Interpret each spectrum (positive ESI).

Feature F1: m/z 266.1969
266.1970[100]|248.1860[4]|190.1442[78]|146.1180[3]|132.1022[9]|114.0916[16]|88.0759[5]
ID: Best ion formula, uncertain: C12H28NO5+. Confidence 0.84. Retention time: 1.2 min.
Peaks:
88.0759 C4H10NO+
114.0916 C6H12NO+
132.1022 C6H14NO2+
146.1180 C7H16NO2+
190.1442 C9H20NO3+
248.1860 C12H26NO4+
266.1970 precursor

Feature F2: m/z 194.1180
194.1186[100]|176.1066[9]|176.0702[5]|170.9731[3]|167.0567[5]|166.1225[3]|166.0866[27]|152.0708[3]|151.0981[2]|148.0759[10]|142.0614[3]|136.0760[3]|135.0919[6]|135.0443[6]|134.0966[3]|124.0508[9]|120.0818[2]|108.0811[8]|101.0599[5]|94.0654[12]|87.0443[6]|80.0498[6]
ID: Ion formula C11H16NO2+; adduct and structure open. Possibly formed in the source. Confidence 0.99. Retention time: 1.2 min.
Peaks:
80.0498 C5H6N+
87.0443 C4H7O2+
94.0654 C6H8N+
101.0599 C5H9O2+
108.0811 C7H10N+
120.0818 C8H10N+
134.0966 C9H12N+
135.0443 C8H7O2+
136.0760 C8H10NO+
148.0759 C9H10NO+
152.0708 C8H10NO2+
166.0866 C9H12NO2+
166.1225 C10H16NO+
176.1066 C11H14NO+
194.1186 precursor

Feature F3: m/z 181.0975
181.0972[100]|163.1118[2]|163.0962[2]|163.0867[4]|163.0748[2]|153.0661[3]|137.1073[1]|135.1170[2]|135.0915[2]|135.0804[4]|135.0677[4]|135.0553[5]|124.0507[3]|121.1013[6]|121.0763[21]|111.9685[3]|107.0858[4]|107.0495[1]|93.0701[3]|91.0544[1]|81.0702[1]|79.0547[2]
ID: Ion formula C9H13N2O2+; adduct and structure open. Confidence 0.99. Retention time: 1.2 min.
Peaks:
79.0547 C6H7+
81.0702 C6H9+
91.0544 C7H7+
93.0701 C7H9+
107.0495 C7H7O+
107.0858 C8H11+
121.0763 C7H9N2+
135.0553 C7H7N2O+
135.0677 C8H9NO+•
135.0915 C8H11N2+
137.1073 C8H13N2+
153.0661 C7H9N2O2+
163.0867 C9H11N2O+
181.0972 precursor

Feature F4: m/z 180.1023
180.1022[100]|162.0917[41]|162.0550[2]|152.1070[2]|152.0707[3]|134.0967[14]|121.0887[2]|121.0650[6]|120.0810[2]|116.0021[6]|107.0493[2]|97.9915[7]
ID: Ion C10H14NO2+, likely [M+H]+ of C10H13NO2; structure open. Confidence 0.93. Retention time: 1.2 min.
Peaks:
107.0493 C7H7O+
120.0810 C8H10N+
121.0650 C8H9O+
134.0967 C9H12N+
152.0707 C8H10NO2+
152.1070 C9H14NO+
162.0917 C10H12NO+
180.1022 precursor
Possible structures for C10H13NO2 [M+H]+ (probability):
fusaric acid, CCCCc1ccc(C(=O)O)nc1 (0.20)
3-(5-ethyl-2-pyridinyl)propanoic acid, CCc1ccc(CCC(=O)O)nc1 (0.04)
not listed (0.76)

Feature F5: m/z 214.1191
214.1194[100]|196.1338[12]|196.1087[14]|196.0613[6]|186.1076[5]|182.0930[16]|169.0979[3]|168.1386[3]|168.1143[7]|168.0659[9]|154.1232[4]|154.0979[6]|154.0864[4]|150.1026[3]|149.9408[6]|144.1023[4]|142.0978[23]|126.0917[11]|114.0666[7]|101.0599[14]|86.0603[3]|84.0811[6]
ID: Ion C9H16N3O3+, likely [M+H]+ of C9H15N3O3; structure open. Confidence 0.83. Retention time: 1.3 min.
Peaks:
84.0811 C5H10N+
86.0603 C4H8NO+
101.0599 C5H9O2+
114.0666 C4H8N3O+
126.0917 C7H12NO+
142.0978 C6H12N3O+
150.1026 C8H12N3+
154.0864 C8H12NO2+
154.0979 C7H12N3O+
168.0659 C8H10NO3+
168.1143 C8H14N3O+
169.0979 C8H13N2O2+
182.0930 C8H12N3O2+
196.1087 C9H14N3O2+
214.1194 precursor

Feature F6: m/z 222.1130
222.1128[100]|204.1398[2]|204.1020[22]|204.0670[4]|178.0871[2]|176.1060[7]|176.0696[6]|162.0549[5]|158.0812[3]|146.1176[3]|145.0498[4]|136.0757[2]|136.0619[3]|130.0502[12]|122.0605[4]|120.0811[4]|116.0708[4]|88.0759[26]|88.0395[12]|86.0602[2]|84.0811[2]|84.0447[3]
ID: Ion formula C12H16NO3+; adduct and structure open. Confidence 0.99. Retention time: 1.3 min.
Peaks:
84.0447 C4H6NO+
84.0811 C5H10N+
86.0602 C4H8NO+
88.0395 C3H6NO2+
88.0759 C4H10NO+
116.0708 C5H10NO2+
120.0811 C8H10N+
122.0605 C7H8NO+
130.0502 C5H8NO3+
136.0757 C8H10NO+
158.0812 C7H12NO3+
162.0549 C9H8NO2+
178.0871 C10H12NO2+
204.1020 C12H14NO2+
222.1128 precursor

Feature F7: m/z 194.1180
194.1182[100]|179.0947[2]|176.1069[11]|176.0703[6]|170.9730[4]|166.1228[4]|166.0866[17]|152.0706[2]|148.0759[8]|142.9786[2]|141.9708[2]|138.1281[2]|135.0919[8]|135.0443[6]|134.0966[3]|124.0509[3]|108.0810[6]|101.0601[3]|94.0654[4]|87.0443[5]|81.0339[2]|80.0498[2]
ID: Ion formula C11H16NO2+; adduct and structure open. Possibly formed in the source. Confidence 0.99. Retention time: 1.3 min.
Peaks:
80.0498 C5H6N+
81.0339 C5H5O+
87.0443 C4H7O2+
94.0654 C6H8N+
101.0601 C5H9O2+
108.0810 C7H10N+
134.0966 C9H12N+
135.0443 C8H7O2+
138.1281 C9H16N+
148.0759 C9H10NO+
152.0706 C8H10NO2+
166.0866 C9H12NO2+
166.1228 C10H16NO+
176.1069 C11H14NO+
179.0947 C10H13NO2+•
194.1182 precursor

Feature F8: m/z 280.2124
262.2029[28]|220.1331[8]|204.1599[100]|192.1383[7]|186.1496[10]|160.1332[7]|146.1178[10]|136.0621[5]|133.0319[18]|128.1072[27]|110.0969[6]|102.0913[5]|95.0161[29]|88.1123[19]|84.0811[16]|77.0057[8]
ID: Ion C13H30NO5+, likely [M+H]+ of C13H29NO5; structure open. Confidence 0.91. Retention time: 1.3 min.
Peaks:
84.0811 C5H10N+
88.1123 C5H14N+
102.0913 C5H12NO+
110.0969 C7H12N+
128.1072 C7H14NO+
146.1178 C7H16NO2+
160.1332 C8H18NO2+
186.1496 C10H20NO2+
192.1383 C12H18NO+
204.1599 C10H22NO3+

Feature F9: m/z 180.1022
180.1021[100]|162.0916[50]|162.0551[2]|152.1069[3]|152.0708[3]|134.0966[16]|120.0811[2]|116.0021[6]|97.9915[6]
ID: Ion C10H14NO2+, likely [M+H]+ of C10H13NO2; structure open. Confidence 0.94. Retention time: 1.4 min.
Peaks:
120.0811 C8H10N+
134.0966 C9H12N+
152.0708 C8H10NO2+
152.1069 C9H14NO+
162.0916 C10H12NO+
180.1021 precursor
Possible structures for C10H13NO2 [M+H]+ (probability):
fusaric acid, CCCCc1ccc(C(=O)O)nc1 (0.20)
3-(5-ethyl-2-pyridinyl)propanoic acid, CCc1ccc(CCC(=O)O)nc1 (0.04)
not listed (0.76)

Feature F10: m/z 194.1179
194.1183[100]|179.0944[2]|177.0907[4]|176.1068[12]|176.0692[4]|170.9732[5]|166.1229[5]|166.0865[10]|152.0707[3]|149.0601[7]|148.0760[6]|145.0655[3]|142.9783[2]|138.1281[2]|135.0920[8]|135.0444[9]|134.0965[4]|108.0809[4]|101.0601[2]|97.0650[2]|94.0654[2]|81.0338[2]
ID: Ion C11H16NO2+, likely [M+H]+ of C11H15NO2; structure open. Confidence 0.85. Retention time: 1.4 min.
Peaks:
81.0338 C5H5O+
94.0654 C6H8N+
97.0650 C6H9O+
101.0601 C5H9O2+
108.0809 C7H10N+
134.0965 C9H12N+
135.0444 C8H7O2+
138.1281 C9H16N+
145.0655 C10H9O+
148.0760 C9H10NO+
149.0601 C9H9O2+
152.0707 C8H10NO2+
166.0865 C9H12NO2+
166.1229 C10H16NO+
176.1068 C11H14NO+
177.0907 C11H13O2+
179.0944 C10H13NO2+•
194.1183 precursor
Possible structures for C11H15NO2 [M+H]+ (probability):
4-(Butylamino)benzoic acid, CCCCNc1ccc(C(=O)O)cc1 (0.26)
not listed (0.74)

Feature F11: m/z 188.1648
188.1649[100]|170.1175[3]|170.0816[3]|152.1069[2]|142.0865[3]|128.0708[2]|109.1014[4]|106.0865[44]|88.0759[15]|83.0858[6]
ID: Ion formula C10H22NO2+; adduct and structure open. Confidence 1.00. Retention time: 1.4 min.
Peaks:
83.0858 C6H11+
88.0759 C4H10NO+
106.0865 C4H12NO2+
109.1014 C8H13+
188.1649 precursor

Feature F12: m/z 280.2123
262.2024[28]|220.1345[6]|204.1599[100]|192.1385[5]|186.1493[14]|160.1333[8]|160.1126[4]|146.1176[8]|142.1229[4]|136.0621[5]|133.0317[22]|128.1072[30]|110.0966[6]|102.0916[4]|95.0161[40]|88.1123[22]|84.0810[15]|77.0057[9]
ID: Ion C13H30NO5+, likely [M+H]+ of C13H29NO5; structure open. Confidence 0.91. Retention time: 1.4 min.
Peaks:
84.0810 C5H10N+
88.1123 C5H14N+
102.0916 C5H12NO+
110.0966 C7H12N+
128.1072 C7H14NO+
142.1229 C8H16NO+
146.1176 C7H16NO2+
160.1333 C8H18NO2+
186.1493 C10H20NO2+
192.1385 C12H18NO+
204.1599 C10H22NO3+
262.2024 C13H28NO4+

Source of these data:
Source given for the study: environmental samples
Instrument: Q Exactive
Material: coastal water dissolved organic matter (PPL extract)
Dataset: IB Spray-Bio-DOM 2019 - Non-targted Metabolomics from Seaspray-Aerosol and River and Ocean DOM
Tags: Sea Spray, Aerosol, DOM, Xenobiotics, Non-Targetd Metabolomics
